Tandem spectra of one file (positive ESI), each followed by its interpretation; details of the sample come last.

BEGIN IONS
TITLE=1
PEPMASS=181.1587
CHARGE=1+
93.070 25 C7H9+ (loss of C5H12O)
107.085 74 C8H11+ (loss of C4H10O)
121.101 81 C9H13+ (loss of C3H8O)
123.080 44 C8H11O+ (loss of C4H10)
135.117 41 C10H15+ (loss of C2H6O)
139.075 24
149.096 44
163.112 33
163.148 47 C12H19+ (loss of H2O)
181.159 100 C12H21O+ (precursor)
END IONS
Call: Composition C12H21O+; not identified further. Observed at 549 s.

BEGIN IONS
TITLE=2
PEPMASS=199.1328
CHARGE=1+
69.070 60 C5H9+ (loss of C6H10O3)
74.096 19
81.070 38 C6H9+ (loss of C5H10O3)
93.070 37 C7H9+ (loss of C4H10O3)
95.086 22 C7H11+ (loss of C4H8O3)
97.065 21 C6H9O+ (loss of C5H10O2)
97.101 36 C7H13+ (loss of C4H6O3)
111.117 23 C8H15+ (loss of C3H4O3)
121.101 100 C9H13+ (loss of C2H6O3)
139.112 91 C9H15O+ (loss of C2H4O2)
END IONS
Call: Composition C11H19O3+; not identified further. Observed at 550 s.

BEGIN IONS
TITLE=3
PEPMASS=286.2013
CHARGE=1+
109.101 3
135.080 4 C9H11O+ (loss of C6H17NO3)
193.159 8 C13H21O+ (loss of C2H7NO3)
195.138 78 C12H19O2+ (loss of C3H9NO2)
202.078 32
203.081 5
236.173 6
237.148 7 C14H21O3+ (loss of CH7NO)
254.183 11
269.175 100 C15H25O4+ (loss of NH3)
END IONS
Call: Likely formula C15H24O4 ([M+NH4]+, ion C15H28NO4+). Observed at 550 s.

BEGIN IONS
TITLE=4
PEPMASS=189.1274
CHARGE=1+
119.086 4 C9H11+ (loss of C4H6O)
133.101 5 C10H13+ (loss of C3H4O)
145.101 6 C11H13+ (loss of C2H4O)
147.117 3 C11H15+ (loss of C2H2O)
156.093 6 C12H12+•
159.117 5 C12H15+ (loss of CH2O)
161.096 4 C11H13O+ (loss of C2H4)
161.132 3 C12H17+ (loss of CO)
171.117 26 C13H15+ (loss of H2O)
189.127 100 C13H17O+ (precursor)
END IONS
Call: Composition C13H17O+; not identified further. Observed at 551 s.

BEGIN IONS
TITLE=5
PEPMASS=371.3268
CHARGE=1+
95.085 3
109.101 2
202.078 25
203.081 4
268.263 100 C17H34NO+ (loss of C4H9NO2)
297.148 2
311.164 3
339.159 2
371.327 2 C21H43N2O3+ (precursor)
END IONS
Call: Composition C21H43N2O3+; not identified further. Observed at 551 s.

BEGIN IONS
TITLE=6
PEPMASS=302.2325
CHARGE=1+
167.143 9 C11H19O+ (loss of C5H13NO3)
168.147 14
202.078 64
203.083 8
225.184 12 C14H25O2+ (loss of C2H7NO2)
235.169 24 C15H23O2+ (loss of CH9NO2)
238.152 13
253.180 100 C15H25O3+ (loss of CH7NO)
256.162 44
267.195 10 C16H27O3+ (loss of H2O + NH3)
END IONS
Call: Likely formula C16H28O4 ([M+NH4]+, ion C16H32NO4+). Observed at 552 s.

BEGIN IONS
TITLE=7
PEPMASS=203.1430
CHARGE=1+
81.070 10 C6H9+ (loss of C8H10O)
83.049 6 C5H7O+ (loss of C9H12)
121.101 5 C9H13+ (loss of C5H6O)
133.101 4 C10H13+ (loss of C4H6O)
147.080 4 C10H11O+ (loss of C4H8)
147.117 4 C11H15+ (loss of C3H4O)
161.096 9 C11H13O+ (loss of C3H6)
175.112 5 C12H15O+ (loss of C2H4)
185.132 6 C14H17+ (loss of H2O)
203.143 100 C14H19O+ (precursor)
END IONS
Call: Composition C14H19O+; not identified further. Observed at 553 s.

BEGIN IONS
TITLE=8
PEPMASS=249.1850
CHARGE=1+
147.117 6 C11H15+ (loss of C5H10O2)
163.148 9 C12H19+ (loss of C4H6O2)
173.132 7 C13H17+ (loss of C3H8O2)
189.164 7 C14H21+ (loss of C2H4O2)
203.179 10 C15H23+ (loss of CH2O2)
207.174 6 C14H23O+ (loss of C2H2O)
213.164 23 C16H21+ (loss of 2 H2O)
221.190 7 C15H25O+ (loss of CO)
231.174 19 C16H23O+ (loss of H2O)
249.185 100 C16H25O2+ (precursor)
END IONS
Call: Composition C16H25O2+; not identified further. Observed at 555 s.

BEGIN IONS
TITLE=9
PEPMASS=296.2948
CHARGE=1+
69.070 3
86.096 100 C5H12N+
202.078 12
203.082 2
210.222 7 C14H28N+ (loss of C5H10O)
240.128 2
296.295 11 C19H38NO+ (precursor)
END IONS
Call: Likely formula C19H37NO ([M+H]+, ion C19H38NO+). Observed at 556 s.

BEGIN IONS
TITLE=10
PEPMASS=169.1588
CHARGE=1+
43.018 27 C2H3O+ (loss of C9H18)
69.070 43 C5H9+ (loss of C6H12O)
81.070 53 C6H9+ (loss of C5H12O)
83.085 31 C6H11+ (loss of C5H10O)
95.085 100 C7H11+ (loss of C4H10O)
109.065 66
109.101 47 C8H13+ (loss of C3H8O)
123.080 31
151.148 57 C11H19+ (loss of H2O)
169.159 43 C11H21O+ (precursor)
END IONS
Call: Composition C11H21O+; not identified further. Observed at 556 s.

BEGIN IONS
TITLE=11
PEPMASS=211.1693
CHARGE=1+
83.085 35 C6H11+ (loss of C7H12O2)
95.085 58 C7H11+ (loss of C6H12O2)
109.101 64 C8H13+ (loss of C5H10O2)
123.117 42 C9H15+ (loss of C4H8O2)
133.101 34 C10H13+ (loss of C3H10O2)
151.112 48 C10H15O+ (loss of C3H8O)
165.164 75 C12H21+ (loss of CH2O2)
193.159 100 C13H21O+ (loss of H2O)
202.078 93
211.169 87 C13H23O2+ (precursor)
END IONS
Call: Composition C13H23O2+; not identified further. Observed at 557 s.

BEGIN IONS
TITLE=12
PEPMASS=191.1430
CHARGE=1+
107.086 8 C8H11+ (loss of C5H8O)
121.101 10 C9H13+ (loss of C4H6O)
131.086 11 C10H11+ (loss of C3H8O)
135.081 7 C9H11O+ (loss of C4H8)
135.117 8 C10H15+ (loss of C3H4O)
145.101 9 C11H13+ (loss of C2H6O)
147.117 7 C11H15+ (loss of C2H4O)
149.096 7 C10H13O+ (loss of C3H6)
173.133 20 C13H17+ (loss of H2O)
191.143 100 C13H19O+ (precursor)
END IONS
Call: Composition C13H19O+; not identified further. Observed at 559 s.

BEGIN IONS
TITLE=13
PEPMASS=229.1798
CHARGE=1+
57.033 28 C3H5O+ (loss of C10H20O2)
81.070 10 C6H9+ (loss of C7H16O3)
95.086 29 C7H11+ (loss of C6H14O3)
97.101 10 C7H13+ (loss of C6H12O3)
107.086 11 C8H11+ (loss of C5H14O3)
109.101 12 C8H13+ (loss of C5H12O3)
151.148 21 C11H19+ (loss of C2H6O3)
161.133 26 C12H17+ (loss of CH8O3)
169.159 11 C11H21O+ (loss of C2H4O2)
215.164 100 C12H23O3+ (loss of CH2)
END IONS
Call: Likely formula C13H24O3 ([M+H]+, ion C13H25O3+). Likely class: Fatty Acyls. Observed at 560 s.

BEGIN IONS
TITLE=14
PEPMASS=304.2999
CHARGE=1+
58.065 5 C3H8N+
91.054 18 C7H7+
212.238 15 C14H30N+ (loss of C7H8)
304.300 100 C21H38N+ (precursor)
END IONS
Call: Benzododecinium, CCCCCCCCCCCC[N+](C)(C)Cc1ccccc1 or a close isomer (C21H38N, [M]+). Likely class: Benzene and substituted derivatives. Observed at 561 s.
Possible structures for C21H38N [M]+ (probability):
Benzododecinium, CCCCCCCCCCCC[N+](C)(C)Cc1ccccc1 0.97
something else 0.03

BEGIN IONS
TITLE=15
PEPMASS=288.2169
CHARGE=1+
74.060 21
175.148 15 C13H19+ (loss of C2H11NO4)
193.159 13 C13H21O+ (loss of C2H9NO3)
202.078 36
203.081 6
203.143 5 C14H19O+ (loss of CH11NO3)
221.154 16 C14H21O2+ (loss of CH9NO2)
239.164 7 C14H23O3+ (loss of CH7NO)
257.175 100 C14H25O4+ (loss of CH5N)
271.191 10 C15H27O4+ (loss of NH3)
END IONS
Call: Composition C15H30NO4+; not identified further. Observed at 562 s.

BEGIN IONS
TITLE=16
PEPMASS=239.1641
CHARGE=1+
95.085 63 C7H11+ (loss of C7H12O3)
97.101 47 C7H13+ (loss of C7H10O3)
109.101 59 C8H13+ (loss of C6H10O3)
119.085 65 C9H11+ (loss of C5H12O3)
137.096 49 C9H13O+ (loss of C5H10O2)
175.148 100 C13H19+ (loss of CH2O2 + H2O)
193.159 44 C13H21O+ (loss of CH2O2)
202.078 72
221.154 52 C14H21O2+ (loss of H2O)
239.164 70 C14H23O3+ (precursor)
END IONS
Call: Composition C14H23O3+; not identified further. Observed at 562 s.

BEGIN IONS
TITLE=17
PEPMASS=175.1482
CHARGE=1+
91.054 4 C7H7+ (loss of C6H12)
93.070 4 C7H9+ (loss of C6H10)
95.085 5 C7H11+ (loss of C6H8)
105.070 11 C8H9+ (loss of C5H10)
119.086 23 C9H11+ (loss of C4H8)
133.101 20 C10H13+ (loss of C3H6)
147.080 5
147.117 12 C11H15+ (loss of C2H4)
157.101 5
175.148 100 C13H19+ (precursor)
END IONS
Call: Composition C13H19+; not identified further. Observed at 562 s.
Possible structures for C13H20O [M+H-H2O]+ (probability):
2,5,5-trimethyl-1,3,6,7-tetrahydronaphthalen-2-ol, CC1(O)CC=C2C(=CCCC2(C)C)C1 0.12
CC1=CC2=CC(O)CC(C)(C)C2CC1 (in silico) 0.03
something else 0.85

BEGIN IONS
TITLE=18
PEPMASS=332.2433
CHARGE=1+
81.070 10 C6H9+
95.086 12 C7H11+
121.101 11 C9H13+
187.148 55 C14H19+ (loss of C3H15NO5)
189.164 11 C14H21+ (loss of C3H13NO5)
205.159 67 C14H21O+ (loss of C3H13NO4)
237.185 100 C15H25O2+ (loss of C2H9NO3)
251.164 13 C15H23O3+ (loss of C2H11NO2)
283.190 21 C16H27O4+ (loss of CH7NO)
315.217 14 C17H31O5+ (loss of NH3)
END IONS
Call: Composition C17H34NO5+; not identified further. Observed at 563 s.

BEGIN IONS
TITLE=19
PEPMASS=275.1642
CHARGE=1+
149.096 22 C10H13O+ (loss of C7H10O2)
187.112 8 C13H15O+ (loss of C4H8O2)
201.164 12 C15H21+ (loss of C2H2O3)
202.078 23
215.143 16 C15H19O+ (loss of C2H4O2)
219.102 10 C13H15O3+ (loss of C4H8)
229.159 33 C16H21O+ (loss of CH2O2)
233.117 9 C14H17O3+ (loss of C3H6)
257.154 24 C17H21O2+ (loss of H2O)
275.164 100 C17H23O3+ (precursor)
END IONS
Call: Composition C17H23O3+; not identified further. Observed at 564 s.

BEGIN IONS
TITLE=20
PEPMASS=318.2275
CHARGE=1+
111.044 6 C6H7O2+
163.148 3
173.132 2
181.159 19 C12H21O+ (loss of C4H11NO4)
202.078 3
209.154 8 C13H21O2+ (loss of C3H11NO3)
219.138 3
237.148 32 C14H21O3+ (loss of C2H11NO2)
255.159 100 C14H23O4+ (loss of C2H9NO)
269.175 29 C15H25O4+ (loss of CH7NO)
END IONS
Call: Composition C16H32NO5+; not identified further. Observed at 565 s.

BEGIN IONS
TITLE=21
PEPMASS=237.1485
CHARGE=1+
81.070 22 C6H9+ (loss of C8H12O3)
83.049 37 C5H7O+ (loss of C9H14O2)
93.070 20 C7H9+ (loss of C7H12O3)
95.085 32 C7H11+ (loss of C7H10O3)
111.044 100 C6H7O2+ (loss of C8H14O)
121.101 25 C9H13+ (loss of C5H8O3)
163.148 25 C12H19+ (loss of C2H2O3)
181.159 90 C12H21O+ (loss of C2O2)
209.154 29 C13H21O2+ (loss of CO)
237.148 78 C14H21O3+ (precursor)
END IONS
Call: Composition C14H21O3+; not identified further. May be an in-source fragment. Co-elutes with scan 20, which gives this ion as a fragment: possibly formed in the source. Observed at 565 s.

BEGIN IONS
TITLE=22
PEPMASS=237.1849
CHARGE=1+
67.054 71 C5H7+ (loss of C10H18O2)
81.070 81 C6H9+ (loss of C9H16O2)
95.085 100 C7H11+ (loss of C8H14O2)
109.101 41 C8H13+ (loss of C7H12O2)
121.101 61 C9H13+ (loss of C6H12O2)
163.148 29 C12H19+ (loss of C3H6O2)
187.148 88 C14H19+ (loss of CH6O2)
202.078 46
205.159 45 C14H21O+ (loss of CH4O)
237.185 64 C15H25O2+ (precursor)
END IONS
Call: Composition C15H25O2+; not identified further. Observed at 568 s.

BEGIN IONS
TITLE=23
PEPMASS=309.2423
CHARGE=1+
81.070 15 C6H9+
93.070 14 C7H9+
95.085 14 C7H11+
107.085 14 C8H11+
109.101 16 C8H13+
125.096 13 C8H13O+ (loss of C11H20O2)
165.127 14 C11H17O+ (loss of C8H16O2)
202.078 46
277.216 100 C18H29O2+ (loss of CH4O)
309.242 90 C19H33O3+ (precursor)
END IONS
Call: Composition C19H33O3+; not identified further. Observed at 568 s.

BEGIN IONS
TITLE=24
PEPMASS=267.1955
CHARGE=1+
57.034 8 C3H5O+
81.070 9 C6H9+ (loss of C10H18O3)
95.086 14 C7H11+ (loss of C9H16O3)
109.101 9 C8H13+ (loss of C8H14O3)
193.122 28 C12H17O2+ (loss of C4H10O)
202.078 19
207.175 8 C14H23O+ (loss of C2H4O2)
235.169 27 C15H23O2+ (loss of CH4O)
239.201 35 C15H27O2+ (loss of CO)
267.195 100 C16H27O3+ (precursor)
END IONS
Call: Composition C16H27O3+; not identified further. Observed at 570 s.

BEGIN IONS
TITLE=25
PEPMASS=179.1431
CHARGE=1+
81.070 11 C6H9+ (loss of C6H10O)
95.086 14 C7H11+ (loss of C5H8O)
119.086 11 C9H11+ (loss of C3H8O)
121.101 10 C9H13+ (loss of C3H6O)
133.101 17 C10H13+ (loss of C2H6O)
137.096 25 C9H13O+ (loss of C3H6)
151.112 8 C10H15O+ (loss of C2H4)
161.096 10
161.132 13 C12H17+ (loss of H2O)
179.143 100 C12H19O+ (precursor)
END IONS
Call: Composition C12H19O+; not identified further. Observed at 570 s.

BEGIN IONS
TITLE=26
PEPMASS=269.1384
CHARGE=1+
57.070 12 C4H9+
125.023 10 C6H5O3+ (loss of C8H16O2)
153.055 11 C8H9O3+ (loss of C6H12O2)
157.049 9 C7H9O4+ (loss of C7H12O)
181.086 39 C10H13O3+ (loss of C4H8O2)
202.078 26
209.117 100 C12H17O3+ (loss of C2H4O2)
213.112 68 C11H17O4+ (loss of C3H4O)
237.112 61 C13H17O4+ (loss of CH4O)
269.137 11 C14H21O5+ (precursor)
END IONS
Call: Composition C14H21O5+; not identified further. Observed at 572 s.

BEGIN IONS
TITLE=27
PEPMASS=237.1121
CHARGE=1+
111.044 17 C6H7O2+ (loss of C7H10O2)
121.101 8 C9H13+ (loss of C4H4O4)
153.055 15 C8H9O3+ (loss of C5H8O)
163.148 9
181.049 11 C9H9O4+ (loss of C4H8)
191.107 15 C12H15O2+ (loss of CH2O2)
202.078 29
209.117 100 C12H17O3+ (loss of CO)
219.102 7 C13H15O3+ (loss of H2O)
237.112 36 C13H17O4+ (precursor)
END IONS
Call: Composition C13H17O4+; not identified further. May be an in-source fragment of scan 26. Observed at 572 s.

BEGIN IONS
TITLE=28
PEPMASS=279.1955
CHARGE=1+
95.085 9 C7H11+ (loss of C10H16O3)
145.101 9 C11H13+ (loss of C6H14O3)
149.023 10
163.112 22 C11H15O+ (loss of C6H12O2)
202.078 17
219.174 40 C15H23O+ (loss of C2H4O2)
229.159 10 C16H21O+ (loss of CH6O2)
247.169 33 C16H23O2+ (loss of CH4O)
261.185 10 C17H25O2+ (loss of H2O)
279.195 100 C17H27O3+ (precursor)
END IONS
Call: Composition C17H27O3+; not identified further. Observed at 575 s.

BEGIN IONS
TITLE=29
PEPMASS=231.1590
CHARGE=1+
69.070 28 C5H9+ (loss of C7H14O4)
81.070 11 C6H9+ (loss of C6H14O4)
95.085 11 C7H11+ (loss of C5H12O4)
97.065 21 C6H9O+ (loss of C6H14O3)
107.085 13 C8H11+ (loss of C4H12O4)
135.117 100 C10H15+ (loss of C2H8O4)
153.127 83 C10H17O+ (loss of C2H6O3)
163.112 22 C11H15O+ (loss of CH8O3)
217.143 11 C11H21O4+ (loss of CH2)
231.159 94 C12H23O4+ (precursor)
END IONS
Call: Composition C12H23O4+; not identified further. Observed at 576 s.

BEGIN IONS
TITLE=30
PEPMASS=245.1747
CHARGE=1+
69.070 12 C5H9+ (loss of C8H16O4)
95.085 6 C7H11+ (loss of C6H14O4)
97.065 10 C6H9O+ (loss of C7H16O3)
107.085 6 C8H11+ (loss of C5H14O4)
135.117 56 C10H15+ (loss of C3H10O4)
153.127 54 C10H17O+ (loss of C3H8O3)
163.112 15 C11H15O+ (loss of C2H10O3)
181.122 7 C11H17O2+ (loss of C2H8O2)
185.154 7 C11H21O2+ (loss of C2H4O2)
231.159 100 C12H23O4+ (loss of CH2)
END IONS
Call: Likely formula C13H24O4 ([M+H]+, ion C13H25O4+). Likely class: Fatty Acyls. Observed at 576 s.
Possible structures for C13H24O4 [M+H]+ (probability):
Dimethyl undecanedioate, COC(=O)CCCCCCCCCC(=O)OC 0.14
12-methoxy-12-oxododecanoic acid, COC(=O)CCCCCCCCCCC(=O)O 0.04
something else 0.82

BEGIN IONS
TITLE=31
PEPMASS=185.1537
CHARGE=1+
69.070 62 C5H9+ (loss of C6H12O2)
83.085 21 C6H11+ (loss of C5H10O2)
93.070 18 C7H9+ (loss of C4H12O2)
95.085 17 C7H11+ (loss of C4H10O2)
97.065 28 C6H9O+ (loss of C5H12O)
107.085 21 C8H11+ (loss of C3H10O2)
111.117 16 C8H15+ (loss of C3H6O2)
135.117 74 C10H15+ (loss of CH6O2)
153.127 100 C10H17O+ (loss of CH4O)
185.154 26 C11H21O2+ (precursor)
END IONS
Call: Composition C11H21O2+; not identified further. Observed at 577 s.

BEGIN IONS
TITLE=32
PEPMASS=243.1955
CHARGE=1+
69.070 10 C5H9+ (loss of C9H18O3)
81.070 19 C6H9+ (loss of C8H18O3)
83.085 25 C6H11+ (loss of C8H16O3)
95.085 39 C7H11+ (loss of C7H16O3)
109.101 33 C8H13+ (loss of C6H14O3)
123.117 11 C9H15+ (loss of C5H12O3)
165.164 30 C12H21+ (loss of C2H6O3)
175.148 26 C13H19+ (loss of CH8O3)
202.078 66
229.180 100 C13H25O3+ (loss of CH2)
END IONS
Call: Likely formula C14H26O3 ([M+H]+, ion C14H27O3+). Observed at 580 s.
Possible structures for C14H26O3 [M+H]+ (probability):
methyl 11-oxotridecanoate, CCC(=O)CCCCCCCCCC(=O)OC 0.13
something else 0.87

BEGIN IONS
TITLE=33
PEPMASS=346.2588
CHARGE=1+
95.085 14 C7H11+
109.101 17 C8H13+
139.075 19 C8H11O2+
201.164 37 C15H21+ (loss of C3H15NO5)
202.078 14
219.174 42 C15H23O+ (loss of C3H13NO4)
247.169 14 C16H23O2+ (loss of C2H13NO3)
251.201 100 C16H27O2+ (loss of C2H9NO3)
265.180 29 C16H25O3+ (loss of C2H11NO2)
297.206 32 C17H29O4+ (loss of CH7NO)
END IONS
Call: Composition C18H36NO5+; not identified further. Observed at 582 s.

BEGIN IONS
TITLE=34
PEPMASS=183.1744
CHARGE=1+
69.070 27 C5H9+ (loss of C7H14O)
81.070 39 C6H9+ (loss of C6H14O)
83.085 51 C6H11+ (loss of C6H12O)
95.085 100 C7H11+ (loss of C5H12O)
109.101 79 C8H13+ (loss of C4H10O)
113.964 20
123.080 69
123.117 26 C9H15+ (loss of C3H8O)
165.164 44 C12H21+ (loss of H2O)
183.174 37 C12H23O+ (precursor)
END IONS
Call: Likely formula C12H22O ([M+H]+, ion C12H23O+). Observed at 583 s.

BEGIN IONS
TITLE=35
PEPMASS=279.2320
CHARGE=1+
81.070 13 C6H9+ (loss of C12H22O2)
95.086 20 C7H11+ (loss of C11H20O2)
109.101 21 C8H13+ (loss of C10H18O2)
121.101 14 C9H13+ (loss of C9H18O2)
137.096 41 C9H13O+ (loss of C9H18O)
202.078 22
219.174 19 C15H23O+ (loss of C3H8O)
247.169 31
261.221 14 C18H29O+ (loss of H2O)
279.232 100 C18H31O2+ (precursor)
END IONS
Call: Composition C18H31O2+; not identified further. Observed at 583 s.

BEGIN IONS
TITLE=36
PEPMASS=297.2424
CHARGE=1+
81.070 25 C6H9+
95.086 33 C7H11+
109.101 56 C8H13+ (loss of C10H20O3)
121.101 23 C9H13+ (loss of C9H20O3)
137.096 21 C9H13O+ (loss of C9H20O2)
149.132 27 C11H17+ (loss of C7H16O3)
202.078 69
247.169 24
265.180 40
279.232 100 C18H31O2+ (loss of H2O)
END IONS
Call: Composition C18H33O3+; not identified further. Observed at 584 s.

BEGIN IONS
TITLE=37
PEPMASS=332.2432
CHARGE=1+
111.044 7 C6H7O2+
177.164 3
187.148 2
195.174 17 C13H23O+ (loss of C4H11NO4)
202.078 6
205.159 2
223.169 8 C14H23O2+ (loss of C3H11NO3)
251.164 25 C15H23O3+ (loss of C2H11NO2)
269.175 100 C15H25O4+ (loss of C2H9NO)
283.190 24 C16H27O4+ (loss of CH7NO)
END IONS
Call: Composition C17H34NO5+; not identified further. Observed at 587 s.

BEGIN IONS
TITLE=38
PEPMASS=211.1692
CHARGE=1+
57.070 62 C4H9+ (loss of C9H14O2)
71.049 79 C4H7O+ (loss of C9H16O)
81.070 42 C6H9+ (loss of C7H14O2)
83.086 29 C6H11+ (loss of C7H12O2)
85.065 100 C5H9O+ (loss of C8H14O)
95.085 76 C7H11+ (loss of C6H12O2)
109.101 78 C8H13+ (loss of C5H10O2)
165.164 33 C12H21+ (loss of CH2O2)
202.078 40
211.169 41 C13H23O2+ (precursor)
END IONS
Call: Composition C13H23O2+; not identified further. Observed at 587 s.

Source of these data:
Listed for the study as a whole: Synechococcus, environmental samples
Instrument: Orbitrap Exploris 480
Run details: method: Pos mode, MS2, Orbitrap Exploris 480, C18; material: DOM extract with medium algal extract (15 ug)
Title: DOM Interlab Ring Trial LCMS - Lab 26
MassIVE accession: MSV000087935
